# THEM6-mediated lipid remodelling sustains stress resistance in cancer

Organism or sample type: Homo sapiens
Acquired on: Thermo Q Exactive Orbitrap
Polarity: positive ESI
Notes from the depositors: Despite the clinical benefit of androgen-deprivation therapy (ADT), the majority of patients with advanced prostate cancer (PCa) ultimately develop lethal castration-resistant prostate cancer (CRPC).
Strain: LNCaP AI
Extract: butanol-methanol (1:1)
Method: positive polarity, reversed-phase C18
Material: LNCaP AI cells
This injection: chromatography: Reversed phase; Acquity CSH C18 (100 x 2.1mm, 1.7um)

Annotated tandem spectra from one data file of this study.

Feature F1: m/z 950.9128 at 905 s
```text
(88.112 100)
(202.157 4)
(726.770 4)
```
Composition C60H120NO6+; not identified further. Estimated probability 0.91.

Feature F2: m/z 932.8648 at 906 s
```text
(88.112 100)
(95.086 10) <C7H11+>
(269.330 8)
(275.960 9)
(387.691 11)
(390.745 9)
(393.323 8) <C21H45O6+>
(605.549 36) <C39H73O4+>
(631.567 17) <C41H75O4+>
(633.584 72) <C41H77O4+>
(659.596 19) <C43H79O4+>
(710.492 11)
```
Composition C59H114NO6+; not identified further. Estimated probability 1.00.

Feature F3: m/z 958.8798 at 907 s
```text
(88.112 29)
(91.889 5)
(97.101 7) <C7H13+>
(109.101 6) <C8H13+>
(467.402 6)
(571.538 7)
(603.535 34) <C39H71O4+>
(631.564 76)
(659.600 100) <C43H79O4+>
(679.431 7)
(687.661 6)
```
Composition C61H116NO6+; not identified further. Class: Glycerolipids. Estimated probability 1.00.

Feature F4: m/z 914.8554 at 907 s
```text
(65.047 12)
(71.086 69) <C5H11+>
(81.872 12)
(85.101 17) <C6H13+>
(182.076 15)
(273.208 13)
(535.906 15)
(563.542 100) <C37H71O3+>
(615.567 18)
```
C59H112NO5+; most likely C59H108O5 as [M+NH4]+. No structure assigned. Estimated probability 0.97.

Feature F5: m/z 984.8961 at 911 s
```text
(95.086 19) <C7H11+>
(140.007 14)
(477.269 17)
(592.301 18)
(629.546 30)
(631.565 27) <C41H75O4+>
(657.578 56)
(659.593 71)
(685.616 100) <C45H81O4+>
(950.298 16)
```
Lipid: TG 60:4 (C63H114O6, [M+NH4]+).

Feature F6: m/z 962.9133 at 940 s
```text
(137.132 23) <C10H17+>
(154.161 25)
(471.219 24)
(537.804 25)
(548.426 27)
(577.525 28)
(661.612 96) <C43H81O4+>
(663.628 100) <C43H83O4+>
(689.644 51) <C45H85O4+>
(768.438 27)
(927.532 26)
```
Tentative composition C61H120NO6+.
